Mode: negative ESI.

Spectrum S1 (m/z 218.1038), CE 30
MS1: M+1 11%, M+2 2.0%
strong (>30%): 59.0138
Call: Ion formula C9H16NO5-; adduct and structure open. Confidence 0.98. It comes off at 4.8 min.
Peaks:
  59.0138: C2H3O2-

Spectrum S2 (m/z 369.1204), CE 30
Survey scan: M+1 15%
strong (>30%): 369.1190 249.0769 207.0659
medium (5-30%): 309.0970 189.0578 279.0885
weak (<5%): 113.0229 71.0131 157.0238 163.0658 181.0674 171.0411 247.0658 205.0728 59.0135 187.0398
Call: Ion formula C17H21O9-; adduct and structure open. Confidence 0.95. It comes off at 4.8 min.
Peaks:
  71.0131: C3H3O2-
  207.0659: C11H11O4-
  249.0769: C13H13O5-
  279.0885: C14H15O6- loss of C3H6O3
  309.0970: C15H17O7- loss of C2H4O2
  369.1190: C17H21O9- (precursor)

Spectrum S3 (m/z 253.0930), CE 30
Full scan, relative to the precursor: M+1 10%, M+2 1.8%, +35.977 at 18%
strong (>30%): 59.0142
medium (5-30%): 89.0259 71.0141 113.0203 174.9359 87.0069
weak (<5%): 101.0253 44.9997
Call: Ion formula C9H17O8-; adduct and structure open. Confidence 1.00. It comes off at 4.9 min.
Candidates, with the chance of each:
  2-(alpha-galactosyl)glycerol, OCC(CO)OC1OC(CO)C(O)C(O)C1O as [M-H]-, p=27%
  3-ethoxy-6-(hydroxymethyl)oxane-2,4,5-triol, CCOC1C(O)OC(CO)C(O)C1O as [M+HCOO]-, p=5%
  Methyl beta-galactoside, COC1OC(CO)C(O)C(O)C1O as [M+CH3COO]-, p=5%
  6-(ethoxymethyl)oxane-2,3,4,5-tetrol, CCOCC1OC(O)C(O)C(O)C1O as [M+HCOO]-, p=4%
  Quebrachitol, COC1C(O)C(O)C(O)C(O)C1O as [M+CH3COO]-, p=3%
  other, p=56%
Peaks:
  59.0142: C2H3O2-
  71.0141: C3H3O2-
  101.0253: C4H5O3-

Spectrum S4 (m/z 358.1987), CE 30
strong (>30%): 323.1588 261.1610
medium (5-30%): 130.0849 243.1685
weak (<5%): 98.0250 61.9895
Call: Likely formula C16H29N3O6 ([M-H]-, ion C16H28N3O6-). Confidence 0.99. It comes off at 5.0 min.
Candidates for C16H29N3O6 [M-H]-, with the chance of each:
  Asp-Ile-Leu, CCC(C)C(NC(=O)C(N)CC(=O)O)C(=O)NC(CC(C)C)C(=O)O, p=5%
  Asp-Ile-Ile, CCC(C)C(NC(=O)C(NC(=O)C(N)CC(=O)O)C(C)CC)C(=O)O, p=4%
  Asp-Leu-Leu, CC(C)CC(NC(=O)C(CC(C)C)NC(=O)C(N)CC(=O)O)C(=O)O, p=3%
  Asp-Leu-Ile, CCC(C)C(NC(=O)C(CC(C)C)NC(=O)C(N)CC(=O)O)C(=O)O, p=3%
  other, p=85%
Peaks:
  98.0250: C4H4NO2-
  261.1610: C15H21N2O2- loss of CH7NO4
  323.1588: C16H23N2O5- loss of H2O + NH3

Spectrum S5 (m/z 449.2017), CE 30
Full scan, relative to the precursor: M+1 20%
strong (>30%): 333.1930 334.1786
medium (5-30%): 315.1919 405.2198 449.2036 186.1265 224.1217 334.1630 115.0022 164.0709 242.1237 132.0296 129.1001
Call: Likely formula C21H30N4O7 ([M-H]-, ion C21H29N4O7-). Confidence 0.97. It comes off at 5.0 min.
Peaks:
  132.0296: C4H6NO4-
  164.0709: C9H10NO2-
  224.1217: C16H16O-•
  242.1237: C8H20NO7-
  334.1630: C13H24N3O7-
  449.2036: C21H29N4O7- (precursor)

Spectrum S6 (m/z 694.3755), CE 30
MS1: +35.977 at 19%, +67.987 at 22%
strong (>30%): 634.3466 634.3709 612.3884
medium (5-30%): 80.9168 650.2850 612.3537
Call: Not annotated. It comes off at 5.1 min.

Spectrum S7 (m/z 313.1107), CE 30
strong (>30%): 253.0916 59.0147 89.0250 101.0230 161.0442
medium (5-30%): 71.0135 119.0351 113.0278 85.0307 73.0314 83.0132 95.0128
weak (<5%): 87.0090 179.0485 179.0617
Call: Likely formula C9H18O8 ([M+CH3COO]-, ion C11H21O10-). Confidence 0.98. It comes off at 5.2 min.
Candidates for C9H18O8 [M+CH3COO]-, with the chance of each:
  OCC(O)COC1OC(CO)C(O)C(O)C1O, p=27%
  2-(alpha-galactosyl)glycerol, OCC(CO)OC1OC(CO)C(O)C(O)C1O, p=12%
  3-(2,3-dihydroxypropoxy)-6-(hydroxymethyl)oxane-2,4,5-triol, OCC(O)COC1C(O)OC(CO)C(O)C1O, p=7%
  6-(2,3-dihydroxypropoxymethyl)oxane-2,3,4,5-tetrol, OCC(O)COCC1OC(O)C(O)C(O)C1O, p=4%
  CC(O)(CO)OC1OC(CO)C(O)C(O)C1O, p=3%
  other, p=47%
Peaks:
  59.0147: C2H3O2-
  71.0135: C3H3O2-
  83.0132: C4H3O2-
  85.0307: C4H5O2-
  87.0090: C3H3O3-
  89.0250: C3H5O3-
  95.0128: C5H3O2-
  119.0351: C4H7O4-
  253.0916: C9H17O8- loss of C2H4O2

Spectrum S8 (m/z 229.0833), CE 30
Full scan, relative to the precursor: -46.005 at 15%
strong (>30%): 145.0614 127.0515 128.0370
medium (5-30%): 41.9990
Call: Ion formula C9H13N2O5-; adduct and structure open. Confidence 0.93. It comes off at 5.2 min.
Peaks:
  41.9990: CNO-
  127.0515: C5H7N2O2-
  145.0614: C5H9N2O3- loss of C4H4O2

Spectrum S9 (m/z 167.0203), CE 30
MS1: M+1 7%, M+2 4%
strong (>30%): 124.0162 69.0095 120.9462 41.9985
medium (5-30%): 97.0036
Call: Ion formula C5H3N4O3-; adduct and structure open. Confidence 1.00. It comes off at 5.2 min.
Peaks:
  41.9985: CNO-
  69.0095: C2HN2O- loss of C3H2N2O2
  97.0036: C3HN2O2- loss of C2H2N2O
  124.0162: C4H2N3O2- loss of HNCO

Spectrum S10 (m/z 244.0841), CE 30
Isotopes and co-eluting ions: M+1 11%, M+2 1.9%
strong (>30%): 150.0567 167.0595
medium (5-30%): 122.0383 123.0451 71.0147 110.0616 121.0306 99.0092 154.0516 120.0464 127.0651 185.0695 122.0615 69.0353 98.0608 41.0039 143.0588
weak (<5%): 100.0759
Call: Likely formula C10H15NO6 ([M-H]-, ion C10H14NO6-). Confidence 0.97. It comes off at 5.3 min.
Candidates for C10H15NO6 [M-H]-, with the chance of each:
  COC1CC2C(=O)NC(CO)(C(=O)O)C2(C)O1, p=7%
  Mycosporine glycine, COC1=C(NCC(=O)O)CC(O)(CO)CC1=O, p=6%
  other, p=87%
Peaks:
  41.0039: C2HO-
  69.0353: C4H5O-
  71.0147: C3H3O2-
  98.0608: C5H8NO-
  99.0092: C4H3O3-
  100.0759: C5H10NO-
  110.0616: C6H8NO-
  120.0464: C7H6NO-
  121.0306: C7H5O2-
  122.0383: C7H6O2-•
  122.0615: C7H8NO-
  123.0451: C7H7O2-
  150.0567: C8H8NO2- loss of C2H6O4
  154.0516: C7H8NO3- loss of C3H6O3
  167.0595: C8H9NO3-•

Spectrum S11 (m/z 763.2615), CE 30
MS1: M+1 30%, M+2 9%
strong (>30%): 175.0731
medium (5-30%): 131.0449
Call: No confident match or formula. It comes off at 5.6 min.

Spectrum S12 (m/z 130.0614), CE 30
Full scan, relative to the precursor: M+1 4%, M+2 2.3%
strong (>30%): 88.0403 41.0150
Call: Ion formula C4H8N3O2-; adduct and structure open. Confidence 0.98. It comes off at 5.6 min.
Peaks:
  88.0403: C3H6NO2- loss of CH2N2

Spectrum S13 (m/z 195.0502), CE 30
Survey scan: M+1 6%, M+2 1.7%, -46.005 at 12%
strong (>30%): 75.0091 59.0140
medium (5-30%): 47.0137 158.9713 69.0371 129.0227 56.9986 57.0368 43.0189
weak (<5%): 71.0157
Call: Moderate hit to Gluconic acid, O=C(O)C(O)C(O)C(O)C(O)CO; C6H12O7 as [M-H]-. The formula is firmer than the structure. It comes off at 5.6 min.
Peaks:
  43.0189: C2H3O-
  47.0137: CH3O2-
  59.0140: C2H3O2-
  75.0091: C2H3O3-

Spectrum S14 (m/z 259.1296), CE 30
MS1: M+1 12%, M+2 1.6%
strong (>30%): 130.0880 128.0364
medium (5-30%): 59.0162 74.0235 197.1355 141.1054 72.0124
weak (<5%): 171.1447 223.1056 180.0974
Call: Ion formula C11H19N2O5-; adduct and structure open. Confidence 1.00. It comes off at 5.7 min.
Peaks:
  128.0364: C5H6NO3-
  130.0880: C6H12NO2-

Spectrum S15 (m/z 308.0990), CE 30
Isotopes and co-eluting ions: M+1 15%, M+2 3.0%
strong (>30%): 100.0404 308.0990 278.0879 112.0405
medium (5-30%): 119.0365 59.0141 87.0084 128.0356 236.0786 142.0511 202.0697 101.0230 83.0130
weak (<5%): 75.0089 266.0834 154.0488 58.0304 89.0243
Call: Likely formula C11H19NO9 ([M-H]-, ion C11H18NO9-). Confidence 0.99. It comes off at 5.7 min.
Candidates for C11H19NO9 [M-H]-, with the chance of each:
  CC(=O)NC1C(OC(CO)C(=O)O)OC(CO)C(O)C1O (in silico), p=15%
  CC(=O)N(C(CO)C(=O)O)C1OC(CO)C(O)C(O)C1O, p=4%
  other, p=81%
Peaks:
  59.0141: C2H3O2-
  75.0089: C2H3O3-
  83.0130: C4H3O2-
  87.0084: C3H3O3-
  100.0404: C4H6NO2-
  112.0405: C5H6NO2-
  119.0365: C7H5NO-•
  128.0356: C5H6NO3-
  142.0511: C6H8NO3-
  236.0786: C8H14NO7- loss of C3H4O2
  278.0879: C10H16NO8- loss of CH2O
  308.0990: C11H18NO9- (precursor)

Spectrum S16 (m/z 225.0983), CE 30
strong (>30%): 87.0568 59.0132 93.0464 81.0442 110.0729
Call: Likely formula C9H14N4O3 ([M-H]-, ion C9H13N4O3-). Confidence 0.97. It comes off at 5.8 min.
Candidates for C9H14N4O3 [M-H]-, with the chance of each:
  Alanylhistidine, CC(N)C(=O)NC(Cc1cnc[nH]1)C(=O)O, p=27%
  Carnosine, NCCC(=O)NC(Cc1cnc[nH]1)C(=O)O, p=6%
  other, p=67%
Peaks:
  59.0132: C2H3O2-
  87.0568: C3H7N2O-
  93.0464: C5H5N2-
  110.0729: C5H8N3-

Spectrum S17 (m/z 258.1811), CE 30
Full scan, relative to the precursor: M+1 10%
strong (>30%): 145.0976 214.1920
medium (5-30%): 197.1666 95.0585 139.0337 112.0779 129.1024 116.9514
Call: Likely formula C12H25N3O3 ([M-H]-, ion C12H24N3O3-). Confidence 0.97. It comes off at 5.8 min.
Candidates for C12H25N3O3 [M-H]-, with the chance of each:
  isoleucyl-lysine, CCC(C)C(N)C(=O)NC(CCCCN)C(=O)O, p=19%
  leucyllysine, CC(C)CC(N)C(=O)NC(CCCCN)C(=O)O, p=12%
  2-amino-6-(6-aminohexanoylamino)hexanoic acid, NCCCCCC(=O)NCCCCC(N)C(=O)O, p=4%
  other, p=65%
Peaks:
  112.0779: C6H10NO-
  129.1024: C6H13N2O-
  145.0976: C6H13N2O2-
  197.1666: C11H21N2O- loss of CH3NO2
  214.1920: C11H24N3O- loss of CO2

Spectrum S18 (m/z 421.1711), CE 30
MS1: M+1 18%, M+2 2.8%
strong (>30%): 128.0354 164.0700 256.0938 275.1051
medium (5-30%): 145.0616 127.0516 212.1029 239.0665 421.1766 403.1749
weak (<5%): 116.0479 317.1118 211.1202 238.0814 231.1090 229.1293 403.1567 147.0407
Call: Ion formula C19H25N4O7-; adduct and structure open. Confidence 0.99. It comes off at 5.8 min.
Peaks:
  127.0516: C5H7N2O2-
  128.0354: C5H6NO3-
  145.0616: C5H9N2O3-
  212.1029: C9H14N3O3-
  229.1293: C9H17N4O3-
  231.1090: C8H15N4O4-
  239.0665: C10H11N2O5-
  256.0938: C10H14N3O5-
  275.1051: C14H15N2O4-
  317.1118: C11H17N4O7-
  421.1766: C19H25N4O7- (precursor)

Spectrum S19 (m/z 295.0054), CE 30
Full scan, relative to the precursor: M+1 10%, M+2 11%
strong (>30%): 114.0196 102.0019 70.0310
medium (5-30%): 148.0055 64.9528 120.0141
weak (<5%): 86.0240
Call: Likely formula C8H12N2O6S2 ([M-H]-, ion C8H11N2O6S2-). Confidence 0.99. It comes off at 5.8 min.
Candidates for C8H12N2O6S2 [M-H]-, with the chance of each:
  O=CNC(CSSCC(NC=O)C(=O)O)C(=O)O, p=48%
  O=CNC(CSSCC(C=O)NC(=O)O)C(=O)O, p=12%
  NC(CSSCC(C(=O)O)N(C=O)C=O)C(=O)O, p=6%
  other, p=34%
Peaks:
  64.9528: HS2-
  70.0310: C3H4NO-
  86.0240: C3H4NO2-
  102.0019: C3H4NOS-
  114.0196: C4H4NO3-

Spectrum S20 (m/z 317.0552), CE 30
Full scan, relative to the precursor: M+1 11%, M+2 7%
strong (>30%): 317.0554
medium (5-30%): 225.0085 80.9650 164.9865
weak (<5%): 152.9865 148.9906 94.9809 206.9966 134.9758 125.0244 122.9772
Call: Likely formula C9H18O10S ([M-H]-, ion C9H17O10S-). Confidence 0.99. It comes off at 5.8 min.
Candidates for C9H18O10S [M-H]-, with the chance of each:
  O=S(=O)(O)CC1OC(OCC(O)CO)C(O)C(O)C1O, p=44%
  O=S(=O)(O)CC1OC(OC(CO)CO)C(O)C(O)C1O, p=19%
  other, p=37%
Peaks:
  80.9650: HO3S-
  94.9809: CH3O3S-
  125.0244: C6H5O3-
  134.9758: C3H3O4S-
  148.9906: C4H5O4S-
  152.9865: C3H5O5S-
  164.9865: C4H5O5S-
  206.9966: C6H7O6S-
  225.0085: C6H9O7S- loss of C3H8O3
  317.0554: C9H17O10S- (precursor)

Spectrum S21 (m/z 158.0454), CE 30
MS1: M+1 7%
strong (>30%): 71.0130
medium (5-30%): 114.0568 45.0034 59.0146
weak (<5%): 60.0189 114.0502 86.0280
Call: Likely formula C6H9NO4 ([M-H]-, ion C6H8NO4-). Confidence 0.97. It comes off at 5.8 min.
Peaks:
  59.0146: C2H3O2- loss of C4H5NO2
  71.0130: C3H3O2- loss of C3H5NO2
  114.0568: C5H8NO2- loss of CO2

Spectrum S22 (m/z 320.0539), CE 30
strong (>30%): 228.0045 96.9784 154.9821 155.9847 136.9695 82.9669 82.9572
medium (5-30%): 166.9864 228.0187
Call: No annotation. It comes off at 5.8 min.

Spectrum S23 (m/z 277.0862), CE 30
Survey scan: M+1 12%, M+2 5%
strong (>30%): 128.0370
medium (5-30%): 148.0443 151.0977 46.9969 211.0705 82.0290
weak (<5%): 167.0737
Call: Ion formula C10H17N2O5S-; adduct and structure open. Likely class: Carboxylic acids and derivatives. Confidence 0.99. It comes off at 5.9 min.
Peaks:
  46.9969: CH3S-
  82.0290: C4H4NO-
  148.0443: C5H10NO2S-
  151.0977: C6H15O4-
  167.0737: C6H15O3S-

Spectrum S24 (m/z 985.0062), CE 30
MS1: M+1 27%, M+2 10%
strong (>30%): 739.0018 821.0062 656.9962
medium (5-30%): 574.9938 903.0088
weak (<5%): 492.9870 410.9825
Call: No annotation. It comes off at 6.0 min.

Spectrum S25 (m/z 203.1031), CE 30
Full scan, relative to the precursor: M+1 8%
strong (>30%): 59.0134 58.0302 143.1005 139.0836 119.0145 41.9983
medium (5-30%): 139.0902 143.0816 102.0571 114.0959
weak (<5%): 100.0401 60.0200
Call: Ion formula C8H15N2O4-; adduct and structure open. Confidence 0.93. It comes off at 6.2 min.
Peaks:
  41.9983: CNO-
  58.0302: C2H4NO-
  59.0134: C2H3O2-
  100.0401: C4H6NO2-
  102.0571: C4H8NO2-
  143.0816: C6H11N2O2- loss of C2H4O2

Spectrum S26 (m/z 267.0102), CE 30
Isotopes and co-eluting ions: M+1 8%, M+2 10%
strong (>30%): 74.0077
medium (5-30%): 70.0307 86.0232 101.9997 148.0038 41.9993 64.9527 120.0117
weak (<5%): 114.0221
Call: Likely formula C7H12N2O5S2 ([M-H]-, ion C7H11N2O5S2-). Likely class: Carboxylic acids and derivatives. Confidence 0.99. It comes off at 6.3 min.
Candidates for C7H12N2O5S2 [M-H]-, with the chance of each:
  NC(CSSCC(NC=O)C(=O)O)C(=O)O (in silico), p=17%
  NC(CSSCC(N)(C=O)C(=O)O)C(=O)O, p=5%
  NC(CSSC(C=O)C(N)C(=O)O)C(=O)O, p=4%
  other, p=74%
Peaks:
  41.9993: CNO-
  64.9527: HS2-
  70.0307: C3H4NO-
  74.0077: C2H4NS-
  120.0117: C3H6NO2S-

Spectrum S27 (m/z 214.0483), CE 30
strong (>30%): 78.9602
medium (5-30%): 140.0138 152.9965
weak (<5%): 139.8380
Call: Ion formula C5H13NO6P-; adduct and structure open. Confidence 1.00. It comes off at 6.4 min.
Peaks:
  78.9602: O3P-
  152.9965: C3H6O5P- loss of C2H7NO

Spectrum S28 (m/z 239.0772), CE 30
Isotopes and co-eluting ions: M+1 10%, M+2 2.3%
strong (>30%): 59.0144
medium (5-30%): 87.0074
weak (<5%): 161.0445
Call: Ion formula C8H15O8-; adduct and structure open. Likely class: Organooxygen compounds. Confidence 1.00. It comes off at 6.4 min.
Candidates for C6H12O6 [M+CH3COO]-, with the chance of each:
  myo-Inositol, OC1C(O)C(O)C(O)C(O)C1O, p=30%
  other, p=70%
Peaks:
  59.0144: C2H3O2-
  161.0445: C6H9O5- loss of C2H6O3

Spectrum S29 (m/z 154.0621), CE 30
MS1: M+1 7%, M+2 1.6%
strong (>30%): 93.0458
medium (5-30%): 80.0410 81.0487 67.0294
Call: Likely formula C6H9N3O2 ([M-H]-, ion C6H8N3O2-). Confidence 0.91. It comes off at 6.4 min.
Candidates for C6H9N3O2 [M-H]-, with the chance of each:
  histidine, NC(Cc1c[nH]cn1)C(=O)O, p=23%
  3-Imidazolyl-alanine, NC(Cc1ncc[nH]1)C(=O)O, p=3%
  other, p=74%
Peaks:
  67.0294: C3H3N2- loss of C3H5NO2
  93.0458: C5H5N2- loss of CH3NO2

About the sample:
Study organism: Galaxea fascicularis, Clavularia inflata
Acquired on: ABI Sciex 6600 TripleTOF
Material: whole coral holobiont
Time: 72 h
Method: HILIC, negative mode
Treatment: heat stress (33 °C)
Sample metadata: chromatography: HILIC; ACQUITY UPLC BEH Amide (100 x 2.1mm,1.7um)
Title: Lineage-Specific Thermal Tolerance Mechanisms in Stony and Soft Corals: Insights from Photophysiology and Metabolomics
